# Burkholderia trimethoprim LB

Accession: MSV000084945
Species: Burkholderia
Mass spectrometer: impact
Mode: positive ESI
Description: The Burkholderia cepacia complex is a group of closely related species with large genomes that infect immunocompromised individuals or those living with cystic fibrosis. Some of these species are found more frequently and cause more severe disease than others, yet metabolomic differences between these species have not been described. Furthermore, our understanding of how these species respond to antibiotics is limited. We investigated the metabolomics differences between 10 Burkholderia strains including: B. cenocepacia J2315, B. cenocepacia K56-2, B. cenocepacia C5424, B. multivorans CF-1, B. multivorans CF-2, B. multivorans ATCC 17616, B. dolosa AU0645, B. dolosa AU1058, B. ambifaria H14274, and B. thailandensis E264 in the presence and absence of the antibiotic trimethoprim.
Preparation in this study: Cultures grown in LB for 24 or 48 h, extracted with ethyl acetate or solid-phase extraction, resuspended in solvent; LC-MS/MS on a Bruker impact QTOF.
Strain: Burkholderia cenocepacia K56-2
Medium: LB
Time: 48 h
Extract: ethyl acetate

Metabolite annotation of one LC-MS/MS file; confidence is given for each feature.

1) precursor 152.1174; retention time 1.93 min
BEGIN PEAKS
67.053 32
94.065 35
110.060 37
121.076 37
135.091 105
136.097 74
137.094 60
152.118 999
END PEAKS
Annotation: Ion formula C8H14N3+; adduct and structure open. (p = 0.99).
Peak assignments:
- m/z 152.118 C8H14N3+ (precursor)
- m/z 137.094 C7H11N3+•
- m/z 135.091 C8H11N2+ (NH3 lost)
- m/z 121.076 C7H9N2+ (CH5N lost)
- m/z 94.065 C6H8N+ (C2H6N2 lost)
- m/z 67.053 C5H7+ (C3H7N3 lost)

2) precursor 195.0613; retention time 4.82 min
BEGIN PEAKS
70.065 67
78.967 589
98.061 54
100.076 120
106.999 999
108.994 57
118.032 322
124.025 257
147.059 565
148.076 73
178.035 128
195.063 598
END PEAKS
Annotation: Likely formula C6H14N2OS2 ([M+H]+, ion C6H15N2OS2+). (p = 0.98).
Peak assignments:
- m/z 195.063 C6H15N2OS2+ (precursor)
- m/z 178.035 C6H12NOS2+ (NH3 lost)
- m/z 147.059 C5H11N2OS+ (CH4S lost)
- m/z 124.025 C3H10NS2+ (C3H5NO lost)
- m/z 118.032 C4H8NOS+ (C2H7NS lost)
- m/z 106.999 C3H7S2+ (C3H8N2O lost)
- m/z 100.076 C5H10NO+ (CH5NS2 lost)
- m/z 98.061 C5H8NO+ (CH7NS2 lost)
- m/z 78.967 CH3S2+ (C5H12N2O lost)
- m/z 70.065 C4H8N+ (C2H7NOS2 lost)

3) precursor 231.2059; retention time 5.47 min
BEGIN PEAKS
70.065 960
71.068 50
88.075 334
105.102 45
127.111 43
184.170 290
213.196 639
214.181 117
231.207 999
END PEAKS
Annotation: Likely formula C12H26N2O2 ([M+H]+, ion C12H27N2O2+). (p = 0.90).
Peak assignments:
- m/z 231.207 C12H27N2O2+ (precursor)
- m/z 214.181 C12H24NO2+ (NH3 lost)
- m/z 213.196 C12H25N2O+ (H2O lost)
- m/z 184.170 C11H22NO+ (CH5NO lost)
- m/z 127.111 C8H15O+ (C4H12N2O lost)
- m/z 105.102 C4H13N2O+ (C8H14O lost)
- m/z 88.075 C4H10NO+ (C8H17NO lost)
- m/z 70.065 C4H8N+ (C8H19NO2 lost)

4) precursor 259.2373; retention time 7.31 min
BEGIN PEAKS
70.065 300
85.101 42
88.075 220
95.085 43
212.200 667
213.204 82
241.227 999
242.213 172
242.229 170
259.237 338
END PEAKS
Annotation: Likely formula C14H30N2O2 ([M+H]+, ion C14H31N2O2+). (p = 0.89).
Peak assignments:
- m/z 259.237 C14H31N2O2+ (precursor)
- m/z 241.227 C14H29N2O+ (H2O lost)
- m/z 212.200 C13H26NO+ (CH5NO lost)
- m/z 95.085 C7H11+ (C7H20N2O2 lost)
- m/z 88.075 C4H10NO+ (C10H21NO lost)
- m/z 85.101 C6H13+ (C8H18N2O2 lost)
- m/z 70.065 C4H8N+ (C10H23NO2 lost)

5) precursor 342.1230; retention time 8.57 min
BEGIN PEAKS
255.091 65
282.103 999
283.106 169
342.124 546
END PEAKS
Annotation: Likely formula C21H15N3O2 ([M+H]+, ion C21H16N3O2+). (p = 0.96).
Possible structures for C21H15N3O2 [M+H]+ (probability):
- COC(=O)c1cc2c([nH]c3ccccc32)c(-c2c[nH]c3ccccc23)n1 (45%)
- COC(=O)c1cc2c([nH]c3ccccc32)c(-c2cc3ccccc3[nH]2)n1 (17%)
- none of these (38%)
Peak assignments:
- m/z 342.124 C21H16N3O2+ (precursor)
- m/z 282.103 C19H12N3+ (C2H4O2 lost)
- m/z 255.091 C18H11N2+ (C3H5NO2 lost)

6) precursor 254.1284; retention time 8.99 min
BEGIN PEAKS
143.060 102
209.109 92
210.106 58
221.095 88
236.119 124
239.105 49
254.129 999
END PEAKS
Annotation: Likely formula C15H15N3O ([M+H]+, ion C15H16N3O+). (p = 0.93).
Peak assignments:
- m/z 254.129 C15H16N3O+ (precursor)
- m/z 239.105 C14H13N3O+•
- m/z 236.119 C15H14N3+ (H2O lost)
- m/z 221.095 C14H11N3+•
- m/z 143.060 C9H7N2+ (C6H9NO lost)

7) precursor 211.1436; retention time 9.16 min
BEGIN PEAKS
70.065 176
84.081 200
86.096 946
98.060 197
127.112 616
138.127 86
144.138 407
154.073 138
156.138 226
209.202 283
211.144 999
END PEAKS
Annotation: Likely formula C11H18N2O2 ([M+H]+, ion C11H19N2O2+). Likely class: Carboxylic acids and derivatives. (p = 1.00).
Possible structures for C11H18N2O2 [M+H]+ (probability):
- Cyclo(proline-leucine), CC(C)CC1NC(=O)C2CCCN2C1=O (26%)
- none of these (74%)
Peak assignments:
- m/z 211.144 C11H19N2O2+ (precursor)
- m/z 156.138 C9H18NO+ (C2HNO lost)
- m/z 154.073 C7H10N2O2+•
- m/z 144.138 C8H18NO+ (C3HNO lost)
- m/z 138.127 C9H16N+ (C2H3NO2 lost)
- m/z 127.112 C8H15O+ (C3H4N2O lost)
- m/z 98.060 C5H8NO+ (C6H11NO lost)
- m/z 86.096 C5H12N+ (C6H7NO2 lost)
- m/z 84.081 C5H10N+ (C6H9NO2 lost)
- m/z 70.065 C4H8N+ (C7H11NO2 lost)

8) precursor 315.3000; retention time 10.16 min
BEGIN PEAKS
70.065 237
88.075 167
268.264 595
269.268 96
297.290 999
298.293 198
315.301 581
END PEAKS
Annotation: Likely formula C18H38N2O2 ([M+H]+, ion C18H39N2O2+). (p = 0.76).
Peak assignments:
- m/z 315.301 C18H39N2O2+ (precursor)
- m/z 297.290 C18H37N2O+ (H2O lost)
- m/z 268.264 C17H34NO+ (CH5NO lost)
- m/z 88.075 C4H10NO+
- m/z 70.065 C4H8N+
